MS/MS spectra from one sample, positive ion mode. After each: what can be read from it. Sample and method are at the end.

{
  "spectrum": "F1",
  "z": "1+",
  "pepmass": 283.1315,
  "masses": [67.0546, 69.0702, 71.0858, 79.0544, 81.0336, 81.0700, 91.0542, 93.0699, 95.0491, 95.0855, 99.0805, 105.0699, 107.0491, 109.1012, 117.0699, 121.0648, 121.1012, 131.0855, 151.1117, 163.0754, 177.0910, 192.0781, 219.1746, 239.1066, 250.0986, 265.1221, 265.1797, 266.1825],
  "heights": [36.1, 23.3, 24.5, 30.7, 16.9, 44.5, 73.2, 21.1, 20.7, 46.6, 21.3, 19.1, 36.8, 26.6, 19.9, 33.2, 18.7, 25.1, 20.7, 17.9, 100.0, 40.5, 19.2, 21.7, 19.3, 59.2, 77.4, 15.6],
  "label": ["C5H7+", "C5H9+", "C5H11+", "C6H7+", "C5H5O+", "C6H9+", "C7H7+", "C7H9+", "C6H7O+", "C7H11+", "C6H11O+", "C8H9+", "C7H7O+", "C8H13+", "C9H9+", "C8H9O+", "", "C10H11+", "C10H15O+", "C10H11O2+", "C11H13O2+", "", "", "C16H15O2+ (loss of C2H4O)", "", "C18H17O2+ (loss of H2O)", "", ""]
}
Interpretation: The ion is C18H19O3+. Confidence 0.99. Retention 4.6 min.

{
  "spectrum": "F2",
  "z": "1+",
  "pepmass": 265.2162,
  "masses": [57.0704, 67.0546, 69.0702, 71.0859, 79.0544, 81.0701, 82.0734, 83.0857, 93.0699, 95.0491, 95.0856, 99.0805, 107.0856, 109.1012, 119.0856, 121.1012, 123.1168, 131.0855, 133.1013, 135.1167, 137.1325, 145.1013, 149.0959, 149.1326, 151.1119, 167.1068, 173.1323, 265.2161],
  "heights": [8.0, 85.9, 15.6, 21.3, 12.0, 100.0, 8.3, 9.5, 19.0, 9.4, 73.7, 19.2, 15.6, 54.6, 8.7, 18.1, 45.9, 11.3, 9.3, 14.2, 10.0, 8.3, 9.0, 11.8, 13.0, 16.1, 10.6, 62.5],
  "label": ["C4H9+", "C5H7+", "C5H9+", "C5H11+", "C6H7+", "C6H9+", "", "C6H11+", "C7H9+", "C6H7O+", "C7H11+", "C6H11O+", "C8H11+", "C8H13+", "C9H11+", "", "C9H15+", "C10H11+", "", "C10H15+", "C10H17+", "C11H13+", "C10H13O+", "C11H17+", "C10H15O+", "C10H15O2+ (loss of C7H14)", "", "C17H29O2+ precursor"]
}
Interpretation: The ion is C17H29O2+. Confidence 1.00. Retention 4.6 min.

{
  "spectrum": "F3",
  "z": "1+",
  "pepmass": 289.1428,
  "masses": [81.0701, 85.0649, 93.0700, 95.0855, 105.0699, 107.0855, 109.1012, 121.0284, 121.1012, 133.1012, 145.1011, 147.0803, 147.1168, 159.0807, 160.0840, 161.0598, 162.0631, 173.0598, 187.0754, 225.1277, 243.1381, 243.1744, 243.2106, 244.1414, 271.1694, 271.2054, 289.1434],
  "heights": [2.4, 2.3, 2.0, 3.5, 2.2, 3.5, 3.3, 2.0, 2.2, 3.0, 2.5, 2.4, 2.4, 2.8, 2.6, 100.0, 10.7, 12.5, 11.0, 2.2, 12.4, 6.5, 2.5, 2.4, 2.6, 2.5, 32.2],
  "label": ["", "", "", "", "", "", "", "", "", "", "", "", "", "", "", "C10H9O2+", "", "C11H9O2+", "C12H11O2+", "", "C16H19O2+ (loss of CH2O2)", "", "", "", "", "", "C17H21O4+ precursor"]
}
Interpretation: Likely formula C17H20O4 ([M+H]+, ion C17H21O4+). Class: Prenol lipids. Confidence 0.96. Retention 4.7 min.
Possible structures for C17H20O4 [M+H]+ (probability): CC1(C(=O)O)CCCC2(C)c3ccc(O)cc3C(=O)CC12, p=0.44; none of these, p=0.56

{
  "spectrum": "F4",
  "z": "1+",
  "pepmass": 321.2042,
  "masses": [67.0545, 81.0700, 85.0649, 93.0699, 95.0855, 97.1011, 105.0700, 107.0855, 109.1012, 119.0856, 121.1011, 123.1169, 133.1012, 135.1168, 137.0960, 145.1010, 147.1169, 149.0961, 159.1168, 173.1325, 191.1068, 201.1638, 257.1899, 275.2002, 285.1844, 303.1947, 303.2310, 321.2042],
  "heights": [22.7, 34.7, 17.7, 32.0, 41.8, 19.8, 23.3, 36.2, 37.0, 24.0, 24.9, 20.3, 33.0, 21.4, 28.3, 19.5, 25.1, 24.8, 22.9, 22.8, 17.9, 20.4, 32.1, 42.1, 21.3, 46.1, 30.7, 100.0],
  "label": ["C5H7+", "C6H9+", "", "C7H9+", "C7H11+", "C7H13+", "C8H9+", "C8H11+", "C8H13+", "C9H11+", "", "C9H15+", "", "C10H15+", "C9H13O+", "C11H13+", "C11H15+", "C10H13O+", "C12H15+", "C13H17+", "C12H15O2+", "", "C18H25O+ (loss of CH2O2 + H2O)", "C18H27O2+ (loss of CH2O2)", "C19H25O2+ (loss of 2 H2O)", "C19H27O3+ (loss of H2O)", "", "C19H29O4+ precursor"]
}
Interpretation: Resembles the [M+H-2H2O]+ spectrum of FA 18:2;O3 (m/z 293.2111); the precursor differs by +CO. 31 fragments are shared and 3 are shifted. That gives C19H29O4+. Treat the relationship as a lead only. Retention 4.8 min.

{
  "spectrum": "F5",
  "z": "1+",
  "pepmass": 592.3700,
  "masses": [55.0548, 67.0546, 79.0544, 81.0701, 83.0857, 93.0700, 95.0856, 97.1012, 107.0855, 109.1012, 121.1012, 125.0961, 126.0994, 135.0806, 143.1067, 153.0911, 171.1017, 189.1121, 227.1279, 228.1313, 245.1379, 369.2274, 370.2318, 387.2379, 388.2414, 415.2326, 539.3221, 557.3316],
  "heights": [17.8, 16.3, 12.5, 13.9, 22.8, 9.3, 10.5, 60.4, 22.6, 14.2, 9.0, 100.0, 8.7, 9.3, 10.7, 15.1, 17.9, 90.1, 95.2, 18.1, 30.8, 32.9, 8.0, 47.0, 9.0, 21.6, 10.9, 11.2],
  "label": ["C4H7+", "C5H7+", "C6H7+", "C6H9+", "C6H11+", "C7H9+", "C7H11+", "C7H13+", "C8H11+", "C8H13+", "", "C8H13O+", "", "C9H11O+", "C8H15O2+", "C9H13O2+", "C9H15O3+", "C9H17O4+", "C12H19O4+", "", "C12H21O5+", "C20H33O6+", "", "C20H35O7+", "", "C21H35O8+", "C29H47O9+ (loss of 2 H2O + NH3)", "C29H49O10+ (loss of H2O + NH3)"]
}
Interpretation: Likely formula C29H50O11 ([M+NH4]+, ion C29H54NO11+). Confidence 0.99. Retention 4.8 min.

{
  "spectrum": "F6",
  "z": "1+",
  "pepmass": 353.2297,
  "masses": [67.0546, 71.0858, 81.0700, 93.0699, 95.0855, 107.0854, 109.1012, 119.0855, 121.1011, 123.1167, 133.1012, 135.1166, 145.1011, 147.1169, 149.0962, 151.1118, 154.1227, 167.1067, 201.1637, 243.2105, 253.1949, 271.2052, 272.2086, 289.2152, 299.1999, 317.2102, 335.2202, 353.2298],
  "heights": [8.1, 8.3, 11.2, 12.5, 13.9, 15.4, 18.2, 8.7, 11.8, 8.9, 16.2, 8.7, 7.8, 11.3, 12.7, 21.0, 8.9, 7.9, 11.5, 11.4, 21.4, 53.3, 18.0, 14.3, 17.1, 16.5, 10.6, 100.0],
  "label": ["C5H7+", "C5H11+", "C6H9+", "C7H9+", "C7H11+", "C8H11+", "C8H13+", "C9H11+", "", "C9H15+", "", "C10H15+", "C11H13+", "C11H15+", "C10H13O+", "C10H15O+", "", "C10H15O2+", "C15H21+", "C18H27+", "C19H25+", "C19H27O+ (loss of CH6O4)", "", "C19H29O2+ (loss of CH2O2 + H2O)", "C20H27O2+ (loss of 3 H2O)", "C20H29O3+ (loss of 2 H2O)", "C20H31O4+ (loss of H2O)", "C20H33O5+ precursor"]
}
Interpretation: Likely formula C20H32O5 ([M+H]+, ion C20H33O5+). Confidence 0.91. Retention 4.8 min.

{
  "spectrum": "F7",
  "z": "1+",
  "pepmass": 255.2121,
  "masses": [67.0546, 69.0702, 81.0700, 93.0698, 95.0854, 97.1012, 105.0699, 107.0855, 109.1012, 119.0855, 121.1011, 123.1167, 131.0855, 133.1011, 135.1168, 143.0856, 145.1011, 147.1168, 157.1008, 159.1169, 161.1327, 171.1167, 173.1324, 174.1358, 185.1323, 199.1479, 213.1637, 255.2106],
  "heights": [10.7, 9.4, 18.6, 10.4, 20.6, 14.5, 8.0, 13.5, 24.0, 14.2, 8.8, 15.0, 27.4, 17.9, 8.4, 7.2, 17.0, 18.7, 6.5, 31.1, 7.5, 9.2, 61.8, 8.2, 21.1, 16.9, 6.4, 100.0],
  "label": ["C5H7+", "C5H9+", "C6H9+", "C7H9+", "C7H11+", "C7H13+", "C8H9+", "C8H11+", "C8H13+", "C9H11+", "", "C9H15+", "C10H11+", "", "C10H15+", "C11H11+", "C11H13+", "C11H15+", "C12H13+ (loss of C7H14)", "C12H15+ (loss of C7H12)", "C12H17+ (loss of C7H10)", "C13H15+ (loss of C6H12)", "C13H17+ (loss of C6H10)", "", "C14H17+ (loss of C5H10)", "C15H19+ (loss of C4H8)", "C16H21+ (loss of C3H6)", "C19H27+ precursor"]
}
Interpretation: The ion is C19H27+. Confidence 1.00. Retention 4.9 min.

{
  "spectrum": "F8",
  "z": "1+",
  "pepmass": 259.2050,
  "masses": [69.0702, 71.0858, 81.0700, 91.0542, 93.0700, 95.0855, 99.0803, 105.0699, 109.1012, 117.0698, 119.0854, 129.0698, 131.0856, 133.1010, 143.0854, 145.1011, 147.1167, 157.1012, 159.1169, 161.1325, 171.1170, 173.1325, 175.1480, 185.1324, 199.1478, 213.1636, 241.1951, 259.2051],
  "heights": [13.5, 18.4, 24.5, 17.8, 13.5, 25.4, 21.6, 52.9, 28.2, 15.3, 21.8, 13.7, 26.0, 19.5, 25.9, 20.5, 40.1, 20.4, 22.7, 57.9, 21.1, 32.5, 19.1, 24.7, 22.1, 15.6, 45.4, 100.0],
  "label": ["C5H9+", "C5H11+", "C6H9+", "C7H7+", "C7H9+", "C7H11+", "C6H11O+", "C8H9+", "C8H13+", "C9H9+", "C9H11+", "C10H9+", "C10H11+", "", "C11H11+", "C11H13+", "C11H15+", "C12H13+", "C12H15+", "C12H17+ (loss of C6H10O)", "C13H15+ (loss of C5H12O)", "C13H17+ (loss of C5H10O)", "C13H19+ (loss of C5H8O)", "C14H17+ (loss of C4H10O)", "C15H19+ (loss of C3H8O)", "C16H21+ (loss of C2H6O)", "C18H25+ (loss of H2O)", "C18H27O+ precursor"]
}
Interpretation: The ion is C18H27O+. Class: Fatty Acyls. Confidence 1.00. Retention 4.9 min.

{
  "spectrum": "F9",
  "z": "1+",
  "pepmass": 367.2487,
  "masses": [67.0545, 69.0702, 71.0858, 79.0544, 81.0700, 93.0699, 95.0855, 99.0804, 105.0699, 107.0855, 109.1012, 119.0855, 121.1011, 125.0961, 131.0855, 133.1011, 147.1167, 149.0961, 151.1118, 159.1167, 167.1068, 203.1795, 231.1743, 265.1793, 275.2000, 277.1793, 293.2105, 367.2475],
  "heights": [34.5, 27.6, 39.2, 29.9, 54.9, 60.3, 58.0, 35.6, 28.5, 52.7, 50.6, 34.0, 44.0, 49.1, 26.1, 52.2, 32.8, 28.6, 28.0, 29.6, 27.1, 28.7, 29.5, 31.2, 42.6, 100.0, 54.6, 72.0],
  "label": ["C5H7+", "C5H9+", "C5H11+", "C6H7+", "C6H9+", "C7H9+", "C7H11+", "C6H11O+", "C8H9+", "C8H11+", "C8H13+", "C9H11+", "", "C8H13O+", "C10H11+", "", "C11H15+", "C10H13O+", "C10H15O+", "C12H15+", "C10H15O2+", "C15H23+", "C16H23O+", "C16H25O3+", "C18H27O2+ (loss of C3H8O3)", "C17H25O3+ (loss of C4H10O2)", "C18H29O3+ (loss of C3H6O2)", "C21H35O5+ precursor"]
}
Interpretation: Tentative composition C21H35O5+. Confidence 0.87. Retention 5.0 min.

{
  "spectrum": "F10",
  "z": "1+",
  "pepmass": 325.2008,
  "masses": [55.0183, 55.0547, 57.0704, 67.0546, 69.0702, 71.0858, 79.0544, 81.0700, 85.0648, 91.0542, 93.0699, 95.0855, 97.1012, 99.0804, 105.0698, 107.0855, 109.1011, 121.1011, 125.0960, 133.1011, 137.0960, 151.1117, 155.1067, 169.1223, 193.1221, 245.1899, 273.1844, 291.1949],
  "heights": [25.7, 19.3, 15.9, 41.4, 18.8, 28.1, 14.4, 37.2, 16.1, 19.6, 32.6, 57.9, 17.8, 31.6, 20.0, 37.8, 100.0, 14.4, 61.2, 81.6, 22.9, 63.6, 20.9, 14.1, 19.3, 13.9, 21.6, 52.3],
  "label": ["C3H3O+", "C4H7+", "C4H9+", "C5H7+", "C5H9+", "C5H11+", "C6H7+", "C6H9+", "C5H9O+", "C7H7+", "C7H9+", "C7H11+", "C7H13+", "C6H11O+", "C8H9+", "C8H11+", "C8H13+", "", "C8H13O+", "", "C9H13O+", "C10H15O+", "C9H15O2+", "C10H17O2+", "C12H17O2+", "C17H25O+ (loss of CH4O4)", "", ""]
}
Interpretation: Likely formula C18H28O5 ([M+H]+, ion C18H29O5+). Confidence 0.76. Retention 5.0 min.

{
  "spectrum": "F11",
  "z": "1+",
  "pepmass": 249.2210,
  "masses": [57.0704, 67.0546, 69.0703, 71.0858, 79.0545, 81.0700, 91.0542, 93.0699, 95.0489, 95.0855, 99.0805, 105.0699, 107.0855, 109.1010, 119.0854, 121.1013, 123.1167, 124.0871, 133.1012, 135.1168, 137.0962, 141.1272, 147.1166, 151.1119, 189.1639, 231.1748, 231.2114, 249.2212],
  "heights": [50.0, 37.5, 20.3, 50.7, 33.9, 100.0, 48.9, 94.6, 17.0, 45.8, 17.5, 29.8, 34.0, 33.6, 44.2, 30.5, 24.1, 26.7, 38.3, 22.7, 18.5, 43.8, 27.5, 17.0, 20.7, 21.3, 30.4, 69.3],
  "label": ["C4H9+", "C5H7+", "C5H9+", "C5H11+", "C6H7+", "C6H9+", "C7H7+", "C7H9+", "C6H7O+", "C7H11+", "C6H11O+", "C8H9+", "C8H11+", "C8H13+", "C9H11+", "", "C9H15+", "", "", "C10H15+", "C9H13O+", "C9H17O+", "C11H15+", "C10H15O+ (loss of C7H14)", "C14H21+ (loss of C3H8O)", "", "C17H27+ (loss of H2O)", "C17H29O+ precursor"]
}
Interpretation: The ion is C17H29O+. Confidence 0.99. Retention 5.0 min.

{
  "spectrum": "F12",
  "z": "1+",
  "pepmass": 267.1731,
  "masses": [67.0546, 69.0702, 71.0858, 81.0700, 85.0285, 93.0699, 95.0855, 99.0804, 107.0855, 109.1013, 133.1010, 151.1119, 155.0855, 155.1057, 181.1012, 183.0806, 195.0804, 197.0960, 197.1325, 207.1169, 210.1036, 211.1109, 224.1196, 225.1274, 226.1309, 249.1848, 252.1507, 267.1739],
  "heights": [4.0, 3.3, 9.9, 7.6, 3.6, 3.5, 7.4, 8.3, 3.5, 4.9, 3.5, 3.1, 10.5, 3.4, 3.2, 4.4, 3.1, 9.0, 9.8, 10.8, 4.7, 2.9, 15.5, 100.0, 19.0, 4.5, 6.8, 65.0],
  "label": ["", "", "C5H11+", "C6H9+", "", "", "C7H11+", "C6H11O+", "", "C8H13+", "", "", "C12H11+", "", "", "C13H11O+ (loss of C6H12)", "", "C14H13O+ (loss of C5H10)", "C15H17+ (loss of C4H6O)", "C16H15+ (loss of C3H8O)", "", "", "", "C16H17O+ (loss of C3H6)", "", "", "", "C19H23O+ precursor"]
}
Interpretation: The ion is C19H23O+. Confidence 1.00. Retention 5.0 min.

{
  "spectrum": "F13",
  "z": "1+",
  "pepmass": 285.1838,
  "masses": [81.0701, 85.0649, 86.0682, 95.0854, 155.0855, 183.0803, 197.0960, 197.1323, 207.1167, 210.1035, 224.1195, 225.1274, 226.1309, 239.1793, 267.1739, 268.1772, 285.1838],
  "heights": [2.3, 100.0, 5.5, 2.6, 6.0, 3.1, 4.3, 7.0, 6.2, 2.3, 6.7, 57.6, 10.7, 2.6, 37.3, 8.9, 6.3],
  "label": ["", "C5H9O+", "", "", "C12H11+", "", "C14H13O+ (loss of C5H12O)", "C15H17+ (loss of C4H8O2)", "C16H15+ (loss of C3H10O2)", "", "", "C16H17O+ (loss of C3H8O)", "", "", "C19H23O+ (loss of H2O)", "", "C19H25O2+ precursor"]
}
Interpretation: The ion is C19H25O2+. Confidence 1.00. Retention 5.0 min.

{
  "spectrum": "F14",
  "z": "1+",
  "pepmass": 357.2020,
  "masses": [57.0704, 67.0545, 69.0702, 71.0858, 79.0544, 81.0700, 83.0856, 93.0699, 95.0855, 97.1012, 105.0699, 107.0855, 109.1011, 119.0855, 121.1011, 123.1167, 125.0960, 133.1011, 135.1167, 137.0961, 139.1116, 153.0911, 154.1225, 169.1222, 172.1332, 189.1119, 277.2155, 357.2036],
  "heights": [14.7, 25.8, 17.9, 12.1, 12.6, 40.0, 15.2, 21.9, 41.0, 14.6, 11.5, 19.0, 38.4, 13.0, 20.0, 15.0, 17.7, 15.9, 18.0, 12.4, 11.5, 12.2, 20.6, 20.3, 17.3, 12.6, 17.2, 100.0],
  "label": ["C4H9+", "C5H7+", "C5H9+", "C5H11+", "C6H7+", "C6H9+", "C6H11+", "C7H9+", "C7H11+", "C7H13+", "C8H9+", "C8H11+", "C8H13+", "C9H11+", "", "C9H15+", "C8H13O+", "", "C10H15+", "C9H13O+", "C9H15O+", "C9H13O2+", "", "C10H17O2+", "", "C9H17O4+", "", "C20H30NaO4+ precursor"]
}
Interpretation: Likely formula C20H30O4 ([M+Na]+, ion C20H30NaO4+). Confidence 0.96. Retention 5.0 min.

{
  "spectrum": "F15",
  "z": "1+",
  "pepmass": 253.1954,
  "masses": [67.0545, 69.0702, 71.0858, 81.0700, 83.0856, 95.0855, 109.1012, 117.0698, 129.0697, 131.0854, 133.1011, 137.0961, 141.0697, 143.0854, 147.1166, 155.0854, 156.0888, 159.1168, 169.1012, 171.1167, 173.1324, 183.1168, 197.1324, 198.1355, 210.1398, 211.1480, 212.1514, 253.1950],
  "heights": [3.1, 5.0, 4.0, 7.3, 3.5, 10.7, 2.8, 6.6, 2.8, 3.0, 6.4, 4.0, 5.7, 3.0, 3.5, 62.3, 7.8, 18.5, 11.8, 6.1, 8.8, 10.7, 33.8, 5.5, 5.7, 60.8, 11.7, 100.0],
  "label": ["C5H7+", "C5H9+", "C5H11+", "C6H9+", "C6H11+", "C7H11+", "C8H13+", "C9H9+", "C10H9+", "C10H11+", "", "", "C11H9+", "C11H11+", "C11H15+", "C12H11+ (loss of C7H14)", "", "C12H15+ (loss of C7H10)", "C13H13+ (loss of C6H12)", "C13H15+ (loss of C6H10)", "C13H17+ (loss of C6H8)", "C14H15+ (loss of C5H10)", "C15H17+ (loss of C4H8)", "", "", "C16H19+ (loss of C3H6)", "", "C19H25+ precursor"]
}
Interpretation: The ion is C19H25+. Confidence 1.00. Retention 5.0 min.

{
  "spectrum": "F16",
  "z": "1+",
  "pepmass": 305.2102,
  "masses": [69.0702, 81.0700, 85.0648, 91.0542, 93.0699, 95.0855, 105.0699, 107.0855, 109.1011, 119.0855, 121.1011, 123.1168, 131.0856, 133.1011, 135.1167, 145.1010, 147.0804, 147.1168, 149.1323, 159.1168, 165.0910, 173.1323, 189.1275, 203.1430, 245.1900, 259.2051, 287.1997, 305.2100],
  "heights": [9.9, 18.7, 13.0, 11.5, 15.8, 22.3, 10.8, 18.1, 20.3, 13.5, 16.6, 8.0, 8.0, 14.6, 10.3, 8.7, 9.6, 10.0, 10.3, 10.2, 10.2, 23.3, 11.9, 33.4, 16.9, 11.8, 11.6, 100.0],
  "label": ["C5H9+", "C6H9+", "C5H9O+", "C7H7+", "C7H9+", "C7H11+", "C8H9+", "C8H11+", "C8H13+", "C9H11+", "", "C9H15+", "C10H11+", "", "C10H15+", "C11H13+", "C10H11O+", "C11H15+", "C11H17+", "C12H15+", "C10H13O2+", "C13H17+", "C13H17O+", "C14H19O+", "C17H25O+ (loss of C2H4O2)", "C18H27O+ (loss of CH2O2)", "C19H27O2+ (loss of H2O)", "C19H29O3+ precursor"]
}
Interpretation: The ion is C19H29O3+. Confidence 1.00. Retention 5.0 min.

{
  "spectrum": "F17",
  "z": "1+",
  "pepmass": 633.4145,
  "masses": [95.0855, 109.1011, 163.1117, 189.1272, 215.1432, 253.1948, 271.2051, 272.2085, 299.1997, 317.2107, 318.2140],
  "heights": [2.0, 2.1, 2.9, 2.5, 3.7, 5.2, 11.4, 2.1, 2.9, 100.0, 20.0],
  "label": ["", "", "", "", "", "C19H25+", "C19H27O+", "", "", "C20H29O3+", ""]
}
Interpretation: The ion is C40H57O6+. Class: Prenol lipids. Confidence 0.98. Retention 5.0 min.

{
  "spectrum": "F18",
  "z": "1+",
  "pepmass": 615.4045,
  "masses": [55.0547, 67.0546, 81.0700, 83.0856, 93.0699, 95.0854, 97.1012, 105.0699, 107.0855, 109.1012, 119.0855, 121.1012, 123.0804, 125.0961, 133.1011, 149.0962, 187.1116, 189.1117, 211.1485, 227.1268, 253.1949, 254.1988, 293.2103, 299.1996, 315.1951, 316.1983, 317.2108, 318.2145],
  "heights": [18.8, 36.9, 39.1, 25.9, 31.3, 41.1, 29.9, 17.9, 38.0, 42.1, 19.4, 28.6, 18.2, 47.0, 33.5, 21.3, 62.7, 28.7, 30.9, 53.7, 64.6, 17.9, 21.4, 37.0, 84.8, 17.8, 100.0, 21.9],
  "label": ["C4H7+", "C5H7+", "C6H9+", "C6H11+", "C7H9+", "C7H11+", "C7H13+", "C8H9+", "C8H11+", "C8H13+", "C9H11+", "", "C8H11O+", "C8H13O+", "", "C10H13O+", "C13H15O+", "C9H17O4+", "C16H19+", "C12H19O4+", "C19H25+", "", "C18H29O3+", "C20H27O2+", "C20H27O3+", "", "C20H29O3+", ""]
}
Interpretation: The ion is C40H55O5+. This ion alone may not settle the call. Confidence 0.93. Retention 5.1 min.

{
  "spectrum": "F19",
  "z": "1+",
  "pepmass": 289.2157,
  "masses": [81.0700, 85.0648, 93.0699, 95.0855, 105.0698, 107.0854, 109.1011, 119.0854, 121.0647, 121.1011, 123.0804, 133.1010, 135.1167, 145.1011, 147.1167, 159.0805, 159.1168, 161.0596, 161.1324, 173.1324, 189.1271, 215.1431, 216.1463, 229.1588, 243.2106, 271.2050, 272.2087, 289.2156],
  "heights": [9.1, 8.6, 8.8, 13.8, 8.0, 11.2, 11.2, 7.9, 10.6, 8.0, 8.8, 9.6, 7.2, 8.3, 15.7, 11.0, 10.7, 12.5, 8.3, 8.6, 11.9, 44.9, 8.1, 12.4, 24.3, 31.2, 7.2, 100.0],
  "label": ["C6H9+", "C5H9O+", "C7H9+", "C7H11+", "C8H9+", "C8H11+", "C8H13+", "C9H11+", "C8H9O+", "", "C8H11O+", "", "C10H15+", "C11H13+", "C11H15+", "C11H11O+", "C12H15+", "C10H9O2+", "C12H17+", "C13H17+", "C13H17O+", "C15H19O+ (loss of C4H10O)", "", "C16H21O+ (loss of C3H8O)", "C18H27+ (loss of CH2O2)", "C19H27O+ (loss of H2O)", "", "C19H29O2+ precursor"]
}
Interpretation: The ion is C19H29O2+. Confidence 1.00. Retention 5.1 min.

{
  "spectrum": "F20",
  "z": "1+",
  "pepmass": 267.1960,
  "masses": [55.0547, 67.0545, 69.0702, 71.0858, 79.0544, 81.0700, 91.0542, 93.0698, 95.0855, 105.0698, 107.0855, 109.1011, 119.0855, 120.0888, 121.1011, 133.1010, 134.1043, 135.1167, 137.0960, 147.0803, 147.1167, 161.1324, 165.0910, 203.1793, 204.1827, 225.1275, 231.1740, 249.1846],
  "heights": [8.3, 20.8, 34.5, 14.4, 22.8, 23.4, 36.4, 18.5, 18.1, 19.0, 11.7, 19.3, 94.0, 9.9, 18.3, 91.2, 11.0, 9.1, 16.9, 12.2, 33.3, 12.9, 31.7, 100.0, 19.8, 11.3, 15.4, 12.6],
  "label": ["C4H7+", "C5H7+", "C5H9+", "C5H11+", "C6H7+", "C6H9+", "C7H7+", "C7H9+", "C7H11+", "C8H9+", "C8H11+", "C8H13+", "C9H11+", "", "", "", "", "C10H15+", "C9H13O+", "", "C11H15+", "C12H17+", "C10H13O2+", "C15H23+ (loss of CH2O2 + H2O)", "", "", "C16H23O+ (loss of 2 H2O)", "C16H25O2+ (loss of H2O)"]
}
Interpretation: The ion is C16H27O3+. Confidence 0.99. Retention 5.1 min.

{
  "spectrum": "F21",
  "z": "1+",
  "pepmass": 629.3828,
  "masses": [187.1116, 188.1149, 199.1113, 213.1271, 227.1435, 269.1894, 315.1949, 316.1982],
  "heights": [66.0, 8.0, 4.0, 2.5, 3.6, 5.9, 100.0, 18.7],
  "label": ["C13H15O+", "", "C14H15O+", "", "", "C19H25O+", "C20H27O3+", ""]
}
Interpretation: The ion is C40H53O6+. Class: Prenol lipids. Confidence 0.96. Retention 5.1 min.

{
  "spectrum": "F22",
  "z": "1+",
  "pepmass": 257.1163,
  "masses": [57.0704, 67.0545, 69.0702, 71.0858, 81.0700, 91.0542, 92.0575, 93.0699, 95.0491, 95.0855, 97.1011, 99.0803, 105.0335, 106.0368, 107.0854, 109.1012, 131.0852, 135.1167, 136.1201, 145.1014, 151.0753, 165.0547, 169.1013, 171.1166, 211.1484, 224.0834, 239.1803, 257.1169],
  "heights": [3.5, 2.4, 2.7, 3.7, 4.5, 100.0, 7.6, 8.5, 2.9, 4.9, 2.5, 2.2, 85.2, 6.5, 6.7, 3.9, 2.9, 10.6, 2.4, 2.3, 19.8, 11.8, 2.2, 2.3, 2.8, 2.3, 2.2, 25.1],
  "label": ["", "", "", "", "C6H9+", "C7H7+", "", "C7H9+", "", "C7H11+", "", "", "C7H5O+", "", "C8H11+", "", "", "", "", "", "C9H11O2+", "C9H9O3+ (loss of C7H8)", "", "", "", "", "", "C16H17O3+ precursor"]
}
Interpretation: Likely formula C16H16O3 ([M+H]+, ion C16H17O3+). Confidence 0.96. Retention 5.1 min.

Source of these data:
Sample origin: Mus musculus
Instrument: Q Exactive
Preparation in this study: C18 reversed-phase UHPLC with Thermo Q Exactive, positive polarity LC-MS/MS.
Study design: Untargeted metabolomics of mice exposed to sleep disruption.
Treatment: sleep disruption (group not specified)
Method: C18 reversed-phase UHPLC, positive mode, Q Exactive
Strain: C57BL/6N
Study: ONR MouseStudy
